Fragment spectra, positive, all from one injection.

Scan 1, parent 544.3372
[55.054, 3%]|[60.081, 3%]
[67.054, 4%]|[69.070, 5%]
[71.073, 3%]|[81.070, 4%] [C6H9+]
[86.096, 21%] [C5H12N+]|[95.085, 3%] [C7H11+]
[104.107, 100%] [C5H14NO+]|[146.982, 10%] [C2H5NaO4P+]
[184.074, 4%]|[339.290, 5%] [C21H39O3+]
[485.263, 36%] [C23H43NaO7P+ (loss of C3H9N)]|[544.337, 28%] [precursor]
What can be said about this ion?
C26H52NO7P, seen as [M+Na]+: LPC 18:1. Retention 7.8 min.

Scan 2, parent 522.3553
[60.081, 12%] [C3H10N+]|[69.070, 2%]
[71.073, 3%]|[81.070, 1%]
[83.085, 1%]|[86.096, 36%] [C5H12N+]
[98.984, 1%]|[104.107, 100%] [C5H14NO+]
[125.000, 18%] [C2H6O4P+]|[184.073, 98%] [C5H15NO4P+]
[339.289, 2%]|[504.343, 11%] [C26H51NO6P+ (loss of H2O)]
[522.355, 43%] [precursor]
What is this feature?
Fragments are those of a lysophosphatidylcholine. Mass fits LPC 18:1, C26H52NO7P, as [M+H]+. Retention 7.8 min.

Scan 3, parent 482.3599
[57.070, 2%] [C4H9+]|[60.081, 11%] [C3H10N+]
[71.073, 4%]|[71.086, 1%] [C5H11+]
[86.096, 28%] [C5H12N+]|[98.984, 3%]
[104.107, 100%] [C5H14NO+]|[125.000, 15%] [C2H6O4P+]
[184.073, 14%] [C5H15NO4P+]|[482.360, 29%] [precursor]
Annotation?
[M+H]+ of LPC O-16:0, C24H52NO6P; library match, given at the level the spectrum supports. The spectrum gives chain length, not branching or attachment site. Retention 7.8 min.

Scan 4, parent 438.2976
[55.054, 11%]|[56.050, 9%]
[57.070, 7%]|[67.054, 5%]
[69.070, 9%]|[83.085, 7%] [C6H11+]
[84.081, 29%] [C5H10N+]|[98.984, 8%] [H4O4P+]
[155.010, 10%] [C3H8O5P+]|[266.284, 100%] [C18H36N+]
[284.294, 54%] [C18H38NO+]|[364.261, 8%] [C18H39NO4P+ (loss of C3H6O2)]
[420.286, 46%] [C21H43NO5P+ (loss of H2O)]|[438.297, 79%] [precursor]
Annotation?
C21H44NO6P, [M+H]+: LPE O-16:1 or an isomer (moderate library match). Retention 7.8 min.

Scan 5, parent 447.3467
[69.070, 4%]|[81.070, 7%] [C6H9+]
[93.070, 4%] [C7H9+]|[95.085, 9%] [C7H11+]
[109.101, 5%] [C8H13+]|[121.101, 5%] [C9H13+]
[123.080, 5%] [C8H11O+]|[135.080, 4%] [C9H11O+]
[149.096, 100%] [C10H13O+]|[151.075, 62%] [C9H11O2+]
[167.070, 5%] [C9H11O3+]|[177.091, 13%] [C11H13O2+]
[191.106, 19%] [C12H15O2+]|[205.122, 9%] [C13H17O2+]
Identity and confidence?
Composition C28H47O4+; not identified further. Retention 7.9 min.

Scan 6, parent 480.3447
[57.034, 3%]|[60.081, 16%] [C3H10N+]
[69.070, 2%]|[71.073, 9%]
[83.085, 3%]|[86.096, 69%] [C5H12N+]
[98.984, 7%] [H4O4P+]|[104.107, 94%] [C5H14NO+]
[125.000, 45%] [C2H6O4P+]|[181.026, 13%] [C5H10O5P+]
[184.073, 29%] [C5H15NO4P+]|[240.099, 8%] [C8H19NO5P+]
[339.288, 7%] [C21H39O3+]|[480.344, 100%] [precursor]
Identity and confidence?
Composition C24H51NO6P+; not identified further. Retention 7.9 min.

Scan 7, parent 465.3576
[67.054, 4%]|[81.070, 5%] [C6H9+]
[95.085, 9%] [C7H11+]|[109.101, 3%]
[123.080, 7%] [C8H11O+]|[149.096, 33%] [C10H13O+]
[150.099, 5%]|[151.075, 100%] [C9H11O2+]
[152.079, 4%]|[177.091, 9%] [C11H13O2+]
[191.107, 19%] [C12H15O2+]|[205.122, 8%] [C13H17O2+]
[429.333, 6%]|[465.352, 4%] [precursor]
Identity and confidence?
C28H49O5+; most likely C28H48O5 as [M+H]+. No structure assigned. Retention 7.9 min.
Candidates for C28H48O5 [M+H]+, with the chance of each: Cc1c(O)cc2c(c1C)OC(C)(CCCC(C)CCCC(C)(O)CCC(O)C(C)(C)O)CC2 (in silico): 13% | Cc1cc(O)c(C)c(CCC(C)(O)CCCC(C)CCCC(C)CCCC(C)C(=O)O)c1O (in silico): 3% | other: 84%

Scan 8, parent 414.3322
[57.070, 22%] [C4H9+]|[67.054, 7%] [C5H7+]
[70.065, 65%] [C4H8N+]|[71.085, 17%] [C5H11+]
[81.070, 7%] [C6H9+]|[83.085, 6%] [C6H11+]
[85.101, 9%] [C6H13+]|[95.085, 12%] [C7H11+]
[109.101, 5%] [C8H13+]|[113.071, 49%] [C5H9N2O+]
[114.055, 12%] [C5H8NO2+]|[115.087, 17%] [C5H11N2O+]
[159.076, 100%] [C6H11N2O3+]|[397.305, 39%] [C22H41N2O4+ (loss of NH3)]
What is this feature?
[M+H]+, C22H43N3O4, CCCCCCCCCCCCCCCC(=O)NC(CCCNC(N)=O)C(=O)O, Citrulline-C16:0 [level 2] The spectrum does not place double bonds or branches. Retention 7.9 min.

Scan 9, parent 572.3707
[60.081, 15%] [C3H10N+]|[67.054, 2%]
[71.073, 6%]|[81.070, 3%]
[86.096, 47%] [C5H12N+]|[91.054, 3%]
[95.086, 2%]|[98.984, 3%]
[104.107, 100%] [C5H14NO+]|[125.000, 26%] [C2H6O4P+]
[184.073, 87%] [C5H15NO4P+]|[387.288, 3%]
[554.359, 7%] [C30H53NO6P+ (loss of H2O)]|[572.370, 33%] [precursor]
What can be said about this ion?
LPC 22:4, C30H54NO7P, [M+H]+; lysophosphatidylcholine by its class-specific fragments. Double-bond position and branching are not determined. Retention 7.9 min.

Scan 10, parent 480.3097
[55.054, 2%]|[57.034, 2%]
[60.081, 17%] [C3H10N+]|[69.070, 2%]
[71.073, 9%]|[83.085, 2%]
[86.096, 79%] [C5H12N+]|[98.984, 7%] [H4O4P+]
[104.107, 100%] [C5H14NO+]|[125.000, 59%] [C2H6O4P+]
[181.026, 14%] [C5H10O5P+]|[184.073, 33%] [C5H15NO4P+]
[240.099, 9%] [C8H19NO5P+]|[339.289, 3%]
Identity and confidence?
Lipid: LPC 15:1 (C23H46NO7P, [M+H]+). Double-bond position and branching are not determined. Retention 7.9 min.

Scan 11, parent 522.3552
[55.054, 2%]|[60.081, 15%] [C3H10N+]
[67.054, 1%]|[69.070, 3%]
[71.073, 6%]|[83.085, 2%]
[86.096, 49%] [C5H12N+]|[95.085, 2%]
[98.984, 3%]|[104.107, 100%] [C5H14NO+]
[125.000, 25%] [C2H6O4P+]|[184.073, 91%] [C5H15NO4P+]
[504.344, 8%] [C26H51NO6P+ (loss of H2O)]|[522.355, 37%] [precursor]
Best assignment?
Lipid: LPC 18:1 (C26H52NO7P, [M+H]+). Double-bond position and branching are not determined. Retention 7.9 min.

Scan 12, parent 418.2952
[55.054, 4%] [C4H7+]|[67.054, 6%] [C5H7+]
[69.070, 6%] [C5H9+]|[81.070, 7%] [C6H9+]
[91.054, 14%] [C7H7+]|[95.085, 5%] [C7H11+]
[119.049, 18%] [C8H7O+]|[123.044, 21%] [C7H7O2+]
[136.076, 100%] [C8H10NO+]|[147.044, 9%] [C9H7O2+]
[165.054, 39%] [C9H9O3+]|[165.091, 13%] [C10H13O2+]
[182.081, 76%] [C9H12NO3+]|[418.298, 5%] [precursor]
What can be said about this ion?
C25H40NO4+; most likely C25H39NO4 as [M+H]+. No structure assigned. Retention 7.9 min.

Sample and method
Organism or sample type: Mus musculus
MS platform: Q Exactive
Data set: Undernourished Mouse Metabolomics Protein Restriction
